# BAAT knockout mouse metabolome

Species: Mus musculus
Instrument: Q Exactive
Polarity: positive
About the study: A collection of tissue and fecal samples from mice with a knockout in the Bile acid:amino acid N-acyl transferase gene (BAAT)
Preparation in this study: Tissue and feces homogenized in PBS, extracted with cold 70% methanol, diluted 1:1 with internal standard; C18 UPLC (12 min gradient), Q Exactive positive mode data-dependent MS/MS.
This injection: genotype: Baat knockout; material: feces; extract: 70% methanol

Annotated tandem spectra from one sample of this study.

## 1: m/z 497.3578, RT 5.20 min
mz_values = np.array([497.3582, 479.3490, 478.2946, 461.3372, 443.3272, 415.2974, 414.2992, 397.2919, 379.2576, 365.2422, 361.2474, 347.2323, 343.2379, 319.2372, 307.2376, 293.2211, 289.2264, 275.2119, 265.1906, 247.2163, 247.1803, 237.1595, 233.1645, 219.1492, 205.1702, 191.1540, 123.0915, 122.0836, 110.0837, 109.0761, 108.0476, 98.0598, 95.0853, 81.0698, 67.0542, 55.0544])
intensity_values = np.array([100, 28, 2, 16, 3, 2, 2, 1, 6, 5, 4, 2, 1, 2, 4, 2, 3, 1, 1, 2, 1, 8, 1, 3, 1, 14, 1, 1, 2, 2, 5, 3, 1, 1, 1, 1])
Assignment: Ion C27H49N2O6+, likely [M+H]+ of C27H48N2O6; structure open.
Peaks: 81.0698: C6H9+ | 98.0598: C5H8NO+ | 109.0761: C6H9N2+ | 123.0915: C7H11N2+ | 191.1540: C12H19N2+ | 219.1492: C13H19N2O+ | 233.1645: C14H21N2O+ | 237.1595: C13H21N2O2+ | 247.1803: C15H23N2O+ | 247.2163: C16H27N2+ | 275.2119: C17H27N2O+ | 289.2264: C18H29N2O+ | 293.2211: C17H29N2O2+ | 307.2376: C18H31N2O2+ | 319.2372: C19H31N2O2+ | 365.2422: C20H33N2O4+ | 379.2576: C21H35N2O4+ | 414.2992: C26H40NO3+ (CH9NO3 lost) | 443.3272: C27H43N2O3+ (3 H2O lost) | 461.3372: C27H45N2O4+ (2 H2O lost) | 479.3490: C27H47N2O5+ (H2O lost) | 497.3582: C27H49N2O6+ (precursor)

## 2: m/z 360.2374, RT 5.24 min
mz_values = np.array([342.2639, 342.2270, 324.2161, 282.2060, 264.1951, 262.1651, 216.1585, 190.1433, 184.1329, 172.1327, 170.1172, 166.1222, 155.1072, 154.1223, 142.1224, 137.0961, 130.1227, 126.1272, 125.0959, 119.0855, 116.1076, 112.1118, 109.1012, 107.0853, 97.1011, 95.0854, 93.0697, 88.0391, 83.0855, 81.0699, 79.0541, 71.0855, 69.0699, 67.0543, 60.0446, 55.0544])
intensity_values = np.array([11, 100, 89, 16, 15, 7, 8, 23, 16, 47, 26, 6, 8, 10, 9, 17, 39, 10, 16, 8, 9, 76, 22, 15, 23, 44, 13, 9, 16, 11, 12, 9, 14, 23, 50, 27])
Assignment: Ion C18H34NO6+, likely [M+H]+ of C18H33NO6; structure open.
Peaks: 55.0544: C4H7+ | 60.0446: C2H6NO+ | 67.0543: C5H7+ | 69.0699: C5H9+ | 71.0855: C5H11+ | 79.0541: C6H7+ | 81.0699: C6H9+ | 83.0855: C6H11+ | 88.0391: C3H6NO2+ | 93.0697: C7H9+ | 95.0854: C7H11+ | 97.1011: C7H13+ | 107.0853: C8H11+ | 109.1012: C8H13+ | 112.1118: C7H14N+ | 116.1076: C6H14NO+ | 119.0855: C9H11+ | 125.0959: C8H13O+ | 126.1272: C8H16N+ | 130.1227: C7H16NO+ | 137.0961: C9H13O+ | 142.1224: C8H16NO+ | 154.1223: C9H16NO+ | 155.1072: C9H15O2+ | 166.1222: C10H16NO+ | 170.1172: C9H16NO2+ | 172.1327: C9H18NO2+ | 184.1329: C10H18NO2+ | 190.1433: C9H20NO3+ | 216.1585: C11H22NO3+ | 262.1651: C12H24NO5+ (C6H10O lost) | 264.1951: C16H26NO2+ (C2H8O4 lost) | 282.2060: C16H28NO3+ (C2H6O3 lost) | 324.2161: C18H30NO4+ (2 H2O lost) | 342.2270: C18H32NO5+ (H2O lost)

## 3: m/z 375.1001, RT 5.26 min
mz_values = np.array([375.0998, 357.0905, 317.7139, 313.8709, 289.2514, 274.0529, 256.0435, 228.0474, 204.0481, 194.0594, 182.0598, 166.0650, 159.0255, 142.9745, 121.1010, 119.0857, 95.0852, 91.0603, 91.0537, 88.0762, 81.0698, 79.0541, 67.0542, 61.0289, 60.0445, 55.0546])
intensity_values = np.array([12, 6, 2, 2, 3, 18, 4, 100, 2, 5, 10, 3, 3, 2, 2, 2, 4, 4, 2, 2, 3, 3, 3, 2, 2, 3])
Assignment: Ion C18H19N2O5S+, likely [M+H]+ of C18H18N2O5S; structure open.
Peaks: 95.0852: C7H11+ | 182.0598: C12H8NO+ | 194.0594: C13H8NO+ | 228.0474: C13H10NOS+ | 274.0529: C14H12NO3S+ | 357.0905: C18H17N2O4S+ (H2O lost) | 375.0998: C18H19N2O5S+ (precursor)

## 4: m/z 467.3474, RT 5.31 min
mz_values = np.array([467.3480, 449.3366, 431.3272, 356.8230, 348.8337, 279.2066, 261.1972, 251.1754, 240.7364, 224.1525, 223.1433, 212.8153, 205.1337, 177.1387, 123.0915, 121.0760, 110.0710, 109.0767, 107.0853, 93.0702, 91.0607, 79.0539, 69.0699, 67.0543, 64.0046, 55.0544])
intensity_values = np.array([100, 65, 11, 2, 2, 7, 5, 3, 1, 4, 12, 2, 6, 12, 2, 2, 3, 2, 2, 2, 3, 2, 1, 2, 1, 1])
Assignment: The ion is C26H47N2O5+.
Peaks: 177.1387: C11H17N2+ | 205.1337: C12H17N2O+ | 223.1433: C12H19N2O2+ | 251.1754: C14H23N2O2+ | 279.2066: C16H27N2O2+ | 431.3272: C26H43N2O3+ (2 H2O lost) | 449.3366: C26H45N2O4+ (H2O lost) | 467.3480: C26H47N2O5+ (precursor)

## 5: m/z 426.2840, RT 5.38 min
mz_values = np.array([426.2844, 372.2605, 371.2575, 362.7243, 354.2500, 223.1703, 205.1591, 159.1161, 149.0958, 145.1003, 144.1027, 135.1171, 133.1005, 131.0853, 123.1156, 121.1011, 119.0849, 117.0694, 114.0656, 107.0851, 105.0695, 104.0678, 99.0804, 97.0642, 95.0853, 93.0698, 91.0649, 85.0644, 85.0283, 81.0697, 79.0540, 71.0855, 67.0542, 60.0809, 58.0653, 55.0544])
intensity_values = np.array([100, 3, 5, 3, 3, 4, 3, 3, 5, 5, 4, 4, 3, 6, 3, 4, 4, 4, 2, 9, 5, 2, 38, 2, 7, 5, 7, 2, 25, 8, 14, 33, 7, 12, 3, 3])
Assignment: Level 3: CAR 16:3;O2 | C23H39NO6 | [M+H]+.
Peaks: 55.0544: C4H7+ | 58.0653: C3H8N+ | 60.0809: C3H10N+ | 67.0542: C5H7+ | 71.0855: C5H11+ | 79.0540: C6H7+ | 81.0697: C6H9+ | 85.0283: C4H5O2+ | 85.0644: C5H9O+ | 93.0698: C7H9+ | 95.0853: C7H11+ | 97.0642: C6H9O+ | 99.0804: C6H11O+ | 105.0695: C8H9+ | 107.0851: C8H11+ | 117.0694: C9H9+ | 119.0849: C9H11+ | 121.1011: C9H13+ | 131.0853: C10H11+ | 133.1005: C10H13+ | 135.1171: C10H15+ | 144.1027: C7H14NO2+ | 145.1003: C11H13+ | 149.0958: C10H13O+ | 159.1161: C12H15+ | 205.1591: C14H21O+ | 426.2844: C23H40NO6+ (precursor)

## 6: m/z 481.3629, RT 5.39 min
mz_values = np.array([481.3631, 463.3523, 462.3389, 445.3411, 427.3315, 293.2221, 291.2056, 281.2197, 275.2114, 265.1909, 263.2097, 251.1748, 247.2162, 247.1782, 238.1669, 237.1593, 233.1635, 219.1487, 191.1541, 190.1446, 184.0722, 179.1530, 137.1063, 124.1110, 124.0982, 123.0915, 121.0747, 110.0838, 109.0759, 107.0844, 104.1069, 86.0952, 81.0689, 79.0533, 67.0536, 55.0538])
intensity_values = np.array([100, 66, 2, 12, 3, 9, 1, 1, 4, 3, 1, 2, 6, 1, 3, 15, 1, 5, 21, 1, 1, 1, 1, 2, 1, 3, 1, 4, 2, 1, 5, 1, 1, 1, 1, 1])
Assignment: The ion is C27H49N2O5+.
Peaks: 104.1069: C5H14NO+ | 123.0915: C7H11N2+ | 191.1541: C12H19N2+ | 219.1487: C13H19N2O+ | 237.1593: C13H21N2O2+ | 247.2162: C16H27N2+ | 265.1909: C15H25N2O2+ | 275.2114: C17H27N2O+ | 293.2221: C17H29N2O2+ | 445.3411: C27H45N2O3+ (2 H2O lost) | 463.3523: C27H47N2O4+ (H2O lost) | 481.3631: C27H49N2O5+ (precursor)

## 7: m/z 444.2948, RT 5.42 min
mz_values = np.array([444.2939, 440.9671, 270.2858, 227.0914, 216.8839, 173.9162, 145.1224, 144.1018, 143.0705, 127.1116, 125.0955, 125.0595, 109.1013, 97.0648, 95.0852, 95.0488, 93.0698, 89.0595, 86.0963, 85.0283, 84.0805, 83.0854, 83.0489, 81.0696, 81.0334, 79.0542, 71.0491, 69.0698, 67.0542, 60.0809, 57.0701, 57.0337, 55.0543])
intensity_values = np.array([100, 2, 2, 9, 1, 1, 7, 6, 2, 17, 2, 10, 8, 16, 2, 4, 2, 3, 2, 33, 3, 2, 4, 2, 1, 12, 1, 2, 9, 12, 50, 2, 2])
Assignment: The ion is C23H42NO7+. Possibly formed in the source.
Peaks: 57.0701: C4H9+ | 60.0809: C3H10N+ | 67.0542: C5H7+ | 79.0542: C6H7+ | 81.0696: C6H9+ | 83.0489: C5H7O+ | 84.0805: C5H10N+ | 85.0283: C4H5O2+ | 89.0595: C4H9O2+ | 95.0488: C6H7O+ | 95.0852: C7H11+ | 97.0648: C6H9O+ | 109.1013: C8H13+ | 125.0595: C7H9O2+ | 127.1116: C8H15O+ | 143.0705: C7H11O3+ | 144.1018: C7H14NO2+ | 145.1224: C8H17O2+ | 227.0914: C11H15O5+ | 444.2939: C23H42NO7+ (precursor)

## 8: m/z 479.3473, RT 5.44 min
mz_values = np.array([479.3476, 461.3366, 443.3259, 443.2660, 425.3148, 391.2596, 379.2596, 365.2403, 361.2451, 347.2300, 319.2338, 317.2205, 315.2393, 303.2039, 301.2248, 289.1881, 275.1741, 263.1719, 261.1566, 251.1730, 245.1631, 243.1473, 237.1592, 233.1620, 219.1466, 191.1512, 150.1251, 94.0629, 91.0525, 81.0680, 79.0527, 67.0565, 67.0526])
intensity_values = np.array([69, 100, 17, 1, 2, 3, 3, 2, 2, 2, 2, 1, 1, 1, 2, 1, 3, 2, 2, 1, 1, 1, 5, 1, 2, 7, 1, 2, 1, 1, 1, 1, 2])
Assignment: The ion is C27H47N2O5+.
Peaks: 237.1592: C13H21N2O2+ | 443.3259: C27H43N2O3+ (2 H2O lost) | 461.3366: C27H45N2O4+ (H2O lost) | 479.3476: C27H47N2O5+ (precursor)

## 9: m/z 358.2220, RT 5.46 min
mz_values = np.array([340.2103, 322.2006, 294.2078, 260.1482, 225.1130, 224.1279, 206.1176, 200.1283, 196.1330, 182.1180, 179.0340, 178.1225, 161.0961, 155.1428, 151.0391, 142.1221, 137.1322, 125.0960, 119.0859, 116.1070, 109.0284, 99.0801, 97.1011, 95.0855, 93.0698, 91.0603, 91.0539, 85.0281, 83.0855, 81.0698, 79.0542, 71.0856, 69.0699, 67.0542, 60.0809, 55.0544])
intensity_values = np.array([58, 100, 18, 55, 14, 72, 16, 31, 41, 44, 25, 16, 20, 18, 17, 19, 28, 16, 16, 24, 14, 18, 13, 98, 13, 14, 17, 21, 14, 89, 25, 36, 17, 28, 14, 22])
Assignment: The ion is C18H32NO6+.
Peaks: 55.0544: C4H7+ | 60.0809: C3H10N+ | 67.0542: C5H7+ | 69.0699: C5H9+ | 71.0856: C5H11+ | 79.0542: C6H7+ | 81.0698: C6H9+ | 83.0855: C6H11+ | 85.0281: C4H5O2+ | 91.0539: C7H7+ | 93.0698: C7H9+ | 95.0855: C7H11+ | 97.1011: C7H13+ | 99.0801: C6H11O+ | 109.0284: C6H5O2+ | 116.1070: C6H14NO+ | 119.0859: C9H11+ | 125.0960: C8H13O+ | 137.1322: C10H17+ | 142.1221: C8H16NO+ | 151.0391: C8H7O3+ | 155.1428: C10H19O+ | 161.0961: C11H13O+ | 178.1225: C11H16NO+ | 179.0340: C9H7O4+ | 182.1180: C10H16NO2+ | 196.1330: C11H18NO2+ | 200.1283: C10H18NO3+ | 224.1279: C12H18NO3+ | 260.1482: C12H22NO5+ (C6H10O lost) | 322.2006: C18H28NO4+ (2 H2O lost) | 340.2103: C18H30NO5+ (H2O lost)

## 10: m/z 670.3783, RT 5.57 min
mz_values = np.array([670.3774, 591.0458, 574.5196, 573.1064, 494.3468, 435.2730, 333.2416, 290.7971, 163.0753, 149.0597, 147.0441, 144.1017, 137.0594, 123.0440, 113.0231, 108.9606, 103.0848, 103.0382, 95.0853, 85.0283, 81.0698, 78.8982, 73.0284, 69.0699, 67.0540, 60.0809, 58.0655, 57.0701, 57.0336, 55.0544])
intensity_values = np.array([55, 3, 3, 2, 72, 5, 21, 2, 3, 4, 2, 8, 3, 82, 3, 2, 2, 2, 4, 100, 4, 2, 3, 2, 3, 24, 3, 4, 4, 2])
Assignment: Ion C34H56NO12+, likely [M+H]+ of C34H55NO12; structure open.
Peaks: 57.0336: C3H5O+ | 60.0809: C3H10N+ | 81.0698: C6H9+ | 85.0283: C4H5O2+ | 95.0853: C7H11+ | 123.0440: C7H7O2+ | 144.1017: C7H14NO2+ | 149.0597: C9H9O2+ | 333.2416: C21H33O3+ | 435.2730: C25H39O6+ | 494.3468: C28H48NO6+ | 670.3774: C34H56NO12+ (precursor)
Candidates for C34H55NO12 [M+H]+, with the chance of each: C[N+](C)(C)CC(CC(=O)[O-])OC(=O)CCCCCCCCCCCCCCc1cc(O)cc(OC2OC(C(=O)O)C(O)C(O)C2O)c1 (in silico): 22% | something else: 78%

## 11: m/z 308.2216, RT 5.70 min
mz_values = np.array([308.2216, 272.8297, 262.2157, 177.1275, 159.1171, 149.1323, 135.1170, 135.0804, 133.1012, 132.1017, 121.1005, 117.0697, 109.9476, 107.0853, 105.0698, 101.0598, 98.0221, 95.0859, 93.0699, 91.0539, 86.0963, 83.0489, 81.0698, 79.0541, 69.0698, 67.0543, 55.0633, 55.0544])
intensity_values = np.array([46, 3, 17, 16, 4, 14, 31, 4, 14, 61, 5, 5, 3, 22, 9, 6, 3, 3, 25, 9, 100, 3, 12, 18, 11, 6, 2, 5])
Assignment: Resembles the [M+H]+ spectrum of FA 10:2 amide of leucine (m/z 282.2064); the precursor differs by +C2H2. Ion C18H30NO3+, neutral C18H29NO3. Suggests C2H2 more (two carbons and a double bond). The link is tentative.
Peaks: 55.0544: C4H7+ | 67.0543: C5H7+ | 69.0698: C5H9+ | 79.0541: C6H7+ | 81.0698: C6H9+ | 83.0489: C5H7O+ | 86.0963: C5H12N+ | 91.0539: C7H7+ | 93.0699: C7H9+ | 95.0859: C7H11+ | 105.0698: C8H9+ | 107.0853: C8H11+ | 117.0697: C9H9+ | 121.1005: C9H13+ | 132.1017: C6H14NO2+ | 133.1012: C10H13+ | 135.1170: C10H15+ | 149.1323: C11H17+ | 159.1171: C12H15+ | 177.1275: C12H17O+ | 262.2157: C17H28NO+ (CH2O2 lost) | 308.2216: C18H30NO3+ (precursor)

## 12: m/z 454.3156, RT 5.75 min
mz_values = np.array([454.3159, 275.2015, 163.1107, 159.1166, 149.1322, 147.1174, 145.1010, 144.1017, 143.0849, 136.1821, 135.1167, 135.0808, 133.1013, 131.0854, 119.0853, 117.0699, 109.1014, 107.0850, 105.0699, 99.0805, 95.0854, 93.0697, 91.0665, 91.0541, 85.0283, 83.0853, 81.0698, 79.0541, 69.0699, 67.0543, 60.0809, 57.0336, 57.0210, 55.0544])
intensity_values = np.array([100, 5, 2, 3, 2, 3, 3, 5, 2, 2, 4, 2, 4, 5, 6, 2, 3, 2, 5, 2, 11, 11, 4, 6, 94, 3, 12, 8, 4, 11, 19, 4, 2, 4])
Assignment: Level 3: CAR 18:3;O2 | C25H43NO6 | [M+H]+. Only the carbons, unsaturation and extra oxygens of the chain are known.
Peaks: 55.0544: C4H7+ | 57.0336: C3H5O+ | 60.0809: C3H10N+ | 67.0543: C5H7+ | 69.0699: C5H9+ | 79.0541: C6H7+ | 81.0698: C6H9+ | 85.0283: C4H5O2+ | 91.0541: C7H7+ | 93.0697: C7H9+ | 95.0854: C7H11+ | 105.0699: C8H9+ | 119.0853: C9H11+ | 131.0854: C10H11+ | 133.1013: C10H13+ | 135.1167: C10H15+ | 144.1017: C7H14NO2+ | 454.3159: C25H44NO6+ (precursor)
